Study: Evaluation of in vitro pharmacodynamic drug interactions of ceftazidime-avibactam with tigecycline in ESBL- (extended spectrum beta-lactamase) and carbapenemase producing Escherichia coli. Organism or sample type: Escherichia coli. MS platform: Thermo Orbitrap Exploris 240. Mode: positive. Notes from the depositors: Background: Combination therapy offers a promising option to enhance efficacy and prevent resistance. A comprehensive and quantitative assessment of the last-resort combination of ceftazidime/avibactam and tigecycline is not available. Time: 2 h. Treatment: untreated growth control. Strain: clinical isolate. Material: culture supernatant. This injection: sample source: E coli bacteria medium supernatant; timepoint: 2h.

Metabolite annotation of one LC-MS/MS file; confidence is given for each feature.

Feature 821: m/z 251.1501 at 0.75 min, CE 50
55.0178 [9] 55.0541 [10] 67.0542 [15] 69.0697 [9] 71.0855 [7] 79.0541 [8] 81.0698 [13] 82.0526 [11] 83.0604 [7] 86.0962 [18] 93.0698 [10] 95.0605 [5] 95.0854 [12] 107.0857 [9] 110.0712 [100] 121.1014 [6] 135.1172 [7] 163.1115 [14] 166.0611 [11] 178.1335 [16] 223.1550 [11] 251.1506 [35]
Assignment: Ion formula C12H19N4O2+; adduct and structure open. Likely class: Carboxylic acids and derivatives.
Candidates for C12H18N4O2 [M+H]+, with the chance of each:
Cyclo(histidyl-leucyl), CC(C)CC1NC(=O)C(Cc2cnc[nH]2)NC1=O: 12%
other: 88%
Peaks:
55.0178 C3H3O+
55.0541 C4H7+
67.0542 C5H7+
69.0697 C5H9+
71.0855 C5H11+
79.0541 C6H7+
81.0698 C6H9+
83.0604 C4H7N2+
86.0962 C5H12N+
93.0698 C7H9+
95.0605 C5H7N2+
95.0854 C7H11+
107.0857 C8H11+
110.0712 C5H8N3+
121.1014 C9H13+
135.1172 C10H15+
166.0611 C7H8N3O2+ (loss of C5H11N)
178.1335 C10H16N3+ (loss of C2H3NO2)
223.1550 C11H19N4O+ (loss of CO)
251.1506 precursor

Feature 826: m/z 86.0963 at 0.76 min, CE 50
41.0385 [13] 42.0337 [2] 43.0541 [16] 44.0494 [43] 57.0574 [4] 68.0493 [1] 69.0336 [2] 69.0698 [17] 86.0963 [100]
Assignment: Ion formula C5H12N+; adduct and structure open.
Peaks:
41.0385 C3H5+ (loss of C2H7N)
42.0337 C2H4N+ (loss of C3H8)
43.0541 C3H7+ (loss of C2H5N)
44.0494 C2H6N+ (loss of C3H6)
69.0698 C5H9+ (loss of NH3)
86.0963 precursor

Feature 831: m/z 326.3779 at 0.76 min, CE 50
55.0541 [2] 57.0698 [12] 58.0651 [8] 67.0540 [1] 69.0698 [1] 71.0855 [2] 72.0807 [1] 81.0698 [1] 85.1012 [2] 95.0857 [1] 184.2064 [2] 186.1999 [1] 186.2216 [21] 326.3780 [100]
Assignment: Ion formula C22H48N+; adduct and structure open. Likely class: Organonitrogen compounds.
Peaks:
55.0541 C4H7+
57.0698 C4H9+
58.0651 C3H8N+
69.0698 C5H9+
71.0855 C5H11+
72.0807 C4H10N+
85.1012 C6H13+
184.2064 C12H26N+
186.2216 C12H28N+
326.3780 precursor

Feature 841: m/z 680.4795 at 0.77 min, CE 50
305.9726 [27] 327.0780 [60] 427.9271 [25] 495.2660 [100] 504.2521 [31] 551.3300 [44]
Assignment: Ion formula C42H67NO4P+; adduct and structure open. Another ion of the same compound would help confirm this.
Peaks:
327.0780 C18H16O4P+
495.2660 C30H40O4P+

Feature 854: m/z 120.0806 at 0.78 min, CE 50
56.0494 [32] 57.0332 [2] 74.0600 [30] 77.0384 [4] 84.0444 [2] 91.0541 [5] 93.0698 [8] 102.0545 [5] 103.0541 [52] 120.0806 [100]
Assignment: Ion formula C8H10N+; adduct and structure open. May be an in-source fragment.
Peaks:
56.0494 C3H6N+ (loss of C5H4)
77.0384 C6H5+ (loss of C2H5N)
91.0541 C7H7+ (loss of CH3N)
93.0698 C7H9+ (loss of HCN)
103.0541 C8H7+ (loss of NH3)
120.0806 precursor

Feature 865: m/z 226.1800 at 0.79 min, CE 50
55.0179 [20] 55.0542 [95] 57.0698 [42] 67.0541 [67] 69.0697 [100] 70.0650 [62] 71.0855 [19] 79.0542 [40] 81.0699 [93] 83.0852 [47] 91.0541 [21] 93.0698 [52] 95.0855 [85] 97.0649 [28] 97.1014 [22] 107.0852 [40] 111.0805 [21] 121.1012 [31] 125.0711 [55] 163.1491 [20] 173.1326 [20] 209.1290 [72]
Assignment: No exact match. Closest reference: FA 13:1;O2 ([M+H-H2O]+ 227.1642), shifted by -0.9840 (+HN -O). That gives C13H24NO2+. Treat the relationship as a lead only.
Peaks:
55.0179 C3H3O+
55.0542 C4H7+
57.0698 C4H9+
67.0541 C5H7+
69.0697 C5H9+
70.0650 C4H8N+
71.0855 C5H11+
79.0542 C6H7+
81.0699 C6H9+
83.0852 C6H11+
93.0698 C7H9+
95.0855 C7H11+
97.0649 C6H9O+
97.1014 C7H13+
107.0852 C8H11+
111.0805 C7H11O+
121.1012 C9H13+

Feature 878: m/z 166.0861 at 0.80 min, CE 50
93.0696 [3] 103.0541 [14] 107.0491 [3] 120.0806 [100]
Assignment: Putatively Phenylalanine (C9H11NO2, [M+H]+): NC(Cc1ccccc1)C(=O)O. Compound class: Organic acids and derivatives > Carboxylic acids and derivatives.
Peaks:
93.0696 C7H9+ (loss of C2H3NO2)
103.0541 C8H7+ (loss of CH5NO2)
107.0491 C7H7O+ (loss of C2H5NO)
120.0806 C8H10N+ (loss of CH2O2)

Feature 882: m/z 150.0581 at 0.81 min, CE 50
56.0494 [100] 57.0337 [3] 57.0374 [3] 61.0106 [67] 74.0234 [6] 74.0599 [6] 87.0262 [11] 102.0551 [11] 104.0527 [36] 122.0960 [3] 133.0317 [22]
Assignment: Methionine, C5H11NO2S, [M+H]+, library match (level 2). SMILES CSCCC(N)C(=O)O. Class: Organic acids and derivatives / Carboxylic acids and derivatives.
Peaks:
56.0494 C3H6N+ (loss of C2H6O2S)
57.0337 C3H5O+ (loss of C2H7NOS)
61.0106 C2H5S+ (loss of C3H7NO2)
74.0234 C2H4NO2+ (loss of C3H8S)
74.0599 C3H8NO+ (loss of C2H4OS)
87.0262 C4H7S+ (loss of CH5NO2)
102.0551 C4H8NO2+ (loss of CH4S)
104.0527 C4H10NS+ (loss of CH2O2)
133.0317 C5H9O2S+ (loss of NH3)

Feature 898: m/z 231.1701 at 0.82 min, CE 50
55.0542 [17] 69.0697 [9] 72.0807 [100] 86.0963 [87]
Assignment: Formula C11H22N2O3, ion [M+H]+. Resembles ValylIsoleucine (CCC(C)C(NC(=O)C(N)C(C)C)C(=O)O) but not peak for peak; possibly an isomer. Compound class: Organic acids and derivatives > Carboxylic acids and derivatives.
Peaks:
55.0542 C4H7+
72.0807 C4H10N+
86.0963 C5H12N+

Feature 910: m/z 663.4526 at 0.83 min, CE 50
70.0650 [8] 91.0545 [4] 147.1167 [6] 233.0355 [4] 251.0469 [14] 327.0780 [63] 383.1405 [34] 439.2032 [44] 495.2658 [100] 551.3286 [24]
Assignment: Unassigned.

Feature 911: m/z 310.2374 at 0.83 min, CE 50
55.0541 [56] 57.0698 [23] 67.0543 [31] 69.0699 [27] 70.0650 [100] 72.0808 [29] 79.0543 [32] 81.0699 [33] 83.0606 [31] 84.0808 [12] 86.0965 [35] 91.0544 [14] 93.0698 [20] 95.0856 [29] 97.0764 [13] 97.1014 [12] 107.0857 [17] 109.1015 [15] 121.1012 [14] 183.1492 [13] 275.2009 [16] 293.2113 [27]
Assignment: Ion formula C18H32NO3+; adduct and structure open. Another ion of the same compound would help confirm this.
Peaks:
55.0541 C4H7+
57.0698 C4H9+
67.0543 C5H7+
69.0699 C5H9+
70.0650 C4H8N+
72.0808 C4H10N+
79.0543 C6H7+
81.0699 C6H9+
84.0808 C5H10N+
86.0965 C5H12N+
91.0544 C7H7+
93.0698 C7H9+
95.0856 C7H11+
97.1014 C7H13+
107.0857 C8H11+
109.1015 C8H13+
121.1012 C9H13+
275.2009 C18H27O2+ (loss of H2O + NH3)
293.2113 C18H29O3+ (loss of NH3)

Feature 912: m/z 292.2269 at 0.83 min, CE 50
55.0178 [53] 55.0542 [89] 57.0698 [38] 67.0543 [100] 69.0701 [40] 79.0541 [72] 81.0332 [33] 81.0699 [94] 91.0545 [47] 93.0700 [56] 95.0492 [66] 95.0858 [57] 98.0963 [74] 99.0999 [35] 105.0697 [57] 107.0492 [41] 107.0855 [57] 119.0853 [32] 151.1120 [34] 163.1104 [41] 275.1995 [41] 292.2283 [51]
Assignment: Ion formula C18H30NO2+; adduct and structure open.
Peaks:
55.0178 C3H3O+
55.0542 C4H7+
57.0698 C4H9+
67.0543 C5H7+
69.0701 C5H9+
79.0541 C6H7+
81.0332 C5H5O+
81.0699 C6H9+
91.0545 C7H7+
93.0700 C7H9+
95.0492 C6H7O+
95.0858 C7H11+
98.0963 C6H12N+
105.0697 C8H9+
107.0492 C7H7O+
107.0855 C8H11+
119.0853 C9H11+
151.1120 C10H15O+
275.1995 C18H27O2+ (loss of NH3)
292.2283 precursor
